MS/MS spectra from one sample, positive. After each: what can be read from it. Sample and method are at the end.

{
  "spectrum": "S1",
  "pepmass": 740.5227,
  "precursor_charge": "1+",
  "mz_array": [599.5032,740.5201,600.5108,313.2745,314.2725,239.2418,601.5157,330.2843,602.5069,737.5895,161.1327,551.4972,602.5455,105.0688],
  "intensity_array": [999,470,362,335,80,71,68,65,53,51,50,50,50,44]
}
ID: phosphatidylethanolamine; PE 36:4; C41H74NO8P; [M+H]+. tR 806 s.
Peak assignments: 105.0688: C8H9+ | 161.1327: C12H17+ | 313.2745: C19H37O3+ | 599.5032: C39H67O4+ | 600.5108: C35H71NO4P+ | 740.5201: precursor

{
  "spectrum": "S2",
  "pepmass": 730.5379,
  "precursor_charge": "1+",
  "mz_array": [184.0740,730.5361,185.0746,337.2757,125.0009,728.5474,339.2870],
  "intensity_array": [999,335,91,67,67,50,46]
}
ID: C40H77NO8P+; most likely C40H76NO8P as [M+H]+. No structure assigned. Likely class: Glycerophospholipids. Confidence 0.92. tR 807 s.
Peak assignments: 337.2757: C21H37O3+ | 339.2870: C21H39O3+ | 730.5361: precursor

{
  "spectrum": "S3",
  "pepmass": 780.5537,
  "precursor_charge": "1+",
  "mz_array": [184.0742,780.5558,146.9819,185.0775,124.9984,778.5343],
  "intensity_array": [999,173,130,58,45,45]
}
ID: C44H79NO8P+; most likely C44H78NO8P as [M+H]+. No structure assigned. Likely class: Glycerophospholipids. Confidence 0.96. tR 812 s.

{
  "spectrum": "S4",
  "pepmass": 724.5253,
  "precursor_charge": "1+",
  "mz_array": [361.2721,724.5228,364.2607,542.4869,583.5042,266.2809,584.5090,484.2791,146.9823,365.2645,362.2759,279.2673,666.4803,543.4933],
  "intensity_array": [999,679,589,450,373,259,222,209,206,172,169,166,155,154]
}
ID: The ion is C41H75NO7P+. Likely class: Glycerophospholipids. Confidence 0.99. tR 849 s.
Peak assignments: 279.2673: C19H35O+ | 361.2721: C23H37O3+ | 484.2791: C25H43NO6P+ | 666.4803: C38H69NO6P+ (loss of C3H6O) | 724.5228: precursor

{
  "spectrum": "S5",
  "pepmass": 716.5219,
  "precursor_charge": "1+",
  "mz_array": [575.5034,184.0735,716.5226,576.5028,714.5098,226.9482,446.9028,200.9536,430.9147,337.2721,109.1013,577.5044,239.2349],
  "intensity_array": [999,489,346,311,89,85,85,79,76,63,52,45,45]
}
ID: The ion is C39H75NO8P+. Likely class: Glycerophospholipids. Confidence 1.00. tR 852 s.
Peak assignments: 109.1013: C8H13+ | 239.2349: C16H31O+ | 337.2721: C21H37O3+ | 575.5034: C37H67O4+ | 716.5226: precursor

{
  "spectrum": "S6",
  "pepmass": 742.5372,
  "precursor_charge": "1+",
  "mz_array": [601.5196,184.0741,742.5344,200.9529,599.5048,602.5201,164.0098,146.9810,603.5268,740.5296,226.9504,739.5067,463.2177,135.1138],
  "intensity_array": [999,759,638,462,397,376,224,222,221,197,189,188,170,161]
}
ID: The ion is C41H77NO8P+. Likely class: Glycerophospholipids. Confidence 0.95. tR 853 s.
Peak assignments: 164.0098: C4H7NO4P+ | 599.5048: C39H67O4+ | 601.5196: C39H69O4+

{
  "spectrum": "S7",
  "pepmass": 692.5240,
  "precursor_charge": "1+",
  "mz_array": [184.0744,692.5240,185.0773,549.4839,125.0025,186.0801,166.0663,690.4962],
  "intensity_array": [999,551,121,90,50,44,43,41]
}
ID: Level 3: PC 29:0 | C37H74NO8P | [M+H]+. tR 854 s.
Peak assignments: 166.0663: C12H8N+ | 692.5240: precursor

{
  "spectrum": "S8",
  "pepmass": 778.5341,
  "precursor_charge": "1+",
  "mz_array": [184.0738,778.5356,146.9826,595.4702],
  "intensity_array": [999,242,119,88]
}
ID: The ion is C42H78NNaO8P+. Likely class: Glycerophospholipids. This ion alone may not settle the call. Confidence 0.93. tR 913 s.

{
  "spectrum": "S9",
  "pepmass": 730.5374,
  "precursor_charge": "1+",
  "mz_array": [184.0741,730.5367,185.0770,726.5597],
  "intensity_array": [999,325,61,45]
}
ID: C40H77NO8P+; most likely C40H76NO8P as [M+H]+. No structure assigned. Likely class: Glycerophospholipids. Confidence 0.94. tR 918 s.

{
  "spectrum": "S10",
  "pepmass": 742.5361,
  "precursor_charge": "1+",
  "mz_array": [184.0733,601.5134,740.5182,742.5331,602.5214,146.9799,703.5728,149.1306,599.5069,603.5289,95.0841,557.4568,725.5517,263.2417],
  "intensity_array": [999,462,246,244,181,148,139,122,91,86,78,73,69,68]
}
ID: The ion is C41H77NO8P+. Likely class: Glycerophospholipids. Confidence 0.99. tR 920 s.
Peak assignments: 95.0841: C7H11+ | 557.4568: C36H61O4+ | 599.5069: C39H67O4+ | 602.5214: C35H73NO4P+ | 742.5331: precursor

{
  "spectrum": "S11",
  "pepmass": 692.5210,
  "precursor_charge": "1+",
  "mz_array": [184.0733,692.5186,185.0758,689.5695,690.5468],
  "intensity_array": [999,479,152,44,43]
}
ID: Lipid PC 29:0 (C37H74NO8P, [M+H]+); chains and positions are not fixed. Confidence 0.99. tR 921 s.

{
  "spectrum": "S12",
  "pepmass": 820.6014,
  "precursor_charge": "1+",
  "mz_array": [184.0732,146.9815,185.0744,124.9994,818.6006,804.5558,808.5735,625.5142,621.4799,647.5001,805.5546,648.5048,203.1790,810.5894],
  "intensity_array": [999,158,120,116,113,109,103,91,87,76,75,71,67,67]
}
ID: The ion is C46H88KNO6P+. This ion alone may not settle the call. Confidence 0.94. tR 949 s.
Peak assignments: 203.1790: C15H23+

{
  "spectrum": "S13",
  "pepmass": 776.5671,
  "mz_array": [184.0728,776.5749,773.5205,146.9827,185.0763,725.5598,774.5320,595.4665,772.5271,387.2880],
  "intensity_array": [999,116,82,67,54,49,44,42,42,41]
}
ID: Unknown. tR 951 s.

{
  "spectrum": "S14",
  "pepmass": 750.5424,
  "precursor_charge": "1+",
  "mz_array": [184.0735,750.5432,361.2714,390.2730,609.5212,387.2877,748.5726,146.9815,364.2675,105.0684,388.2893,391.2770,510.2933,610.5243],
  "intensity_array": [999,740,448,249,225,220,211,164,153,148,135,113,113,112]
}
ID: The ion is C43H77NO7P+. Likely class: Glycerophospholipids. Confidence 1.00. tR 954 s.
Peak assignments: 105.0684: C8H9+ | 361.2714: C23H37O3+ | 387.2877: C25H39O3+ | 510.2933: C27H45NO6P+ | 750.5432: precursor

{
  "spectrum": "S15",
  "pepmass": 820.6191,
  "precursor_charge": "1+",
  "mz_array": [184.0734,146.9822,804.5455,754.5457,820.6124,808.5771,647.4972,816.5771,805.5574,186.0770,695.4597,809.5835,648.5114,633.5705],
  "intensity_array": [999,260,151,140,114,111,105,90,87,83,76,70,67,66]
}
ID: The ion is C46H88NNaO7P+. Likely class: Glycerophospholipids. This ion alone may not settle the call. Confidence 0.94. tR 959 s.

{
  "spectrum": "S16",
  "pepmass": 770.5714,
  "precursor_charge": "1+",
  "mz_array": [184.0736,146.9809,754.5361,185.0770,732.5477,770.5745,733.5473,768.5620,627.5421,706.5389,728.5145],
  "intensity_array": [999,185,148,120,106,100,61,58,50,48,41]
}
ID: Ion formula probably C43H81NO8P+. tR 967 s.
Peak assignments: 706.5389: C38H77NO8P+ (loss of C5H4) | 732.5477: C40H79NO8P+ (loss of C3H2) | 754.5361: C42H77NO8P+ (loss of CH4) | 770.5745: precursor

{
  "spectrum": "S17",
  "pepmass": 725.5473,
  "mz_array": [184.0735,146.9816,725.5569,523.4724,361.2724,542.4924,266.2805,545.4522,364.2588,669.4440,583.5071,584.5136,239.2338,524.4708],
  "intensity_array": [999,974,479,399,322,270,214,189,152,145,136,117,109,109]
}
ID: Unknown. tR 968 s.

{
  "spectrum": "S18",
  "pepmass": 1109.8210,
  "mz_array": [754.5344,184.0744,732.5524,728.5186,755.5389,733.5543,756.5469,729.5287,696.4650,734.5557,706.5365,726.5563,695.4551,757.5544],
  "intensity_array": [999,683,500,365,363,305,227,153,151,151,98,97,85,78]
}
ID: No annotation. tR 974 s.

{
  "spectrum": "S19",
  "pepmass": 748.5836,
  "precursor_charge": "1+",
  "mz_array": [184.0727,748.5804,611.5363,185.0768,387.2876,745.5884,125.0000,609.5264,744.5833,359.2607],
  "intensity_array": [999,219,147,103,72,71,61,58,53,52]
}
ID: phosphatidylcholine; PC 33:0; C41H82NO8P; [M+H]+. tR 984 s.
Peak assignments: 387.2876: C25H39O3+ | 609.5264: C34H74O6P+

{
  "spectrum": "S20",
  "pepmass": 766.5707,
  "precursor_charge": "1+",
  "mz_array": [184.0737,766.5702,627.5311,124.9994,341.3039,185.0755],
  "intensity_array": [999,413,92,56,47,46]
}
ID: The ion is C44H81NO7P+. Likely class: Glycerophospholipids. Confidence 1.00. tR 1019 s.
Peak assignments: 341.3039: C21H41O3+ | 766.5702: precursor

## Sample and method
Sample origin: Homo sapiens
Acquired on: maXis
Preparation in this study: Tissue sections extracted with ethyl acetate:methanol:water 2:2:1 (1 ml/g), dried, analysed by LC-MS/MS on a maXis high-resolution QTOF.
Clinical group: cystic fibrosis
Material: lung tissue
Extract: ethyl acetate:methanol:water 2:2:1
Data set: Cystic Fibrosis Human lung tissue
Tags: cystic fibrosis, human tissue, lung
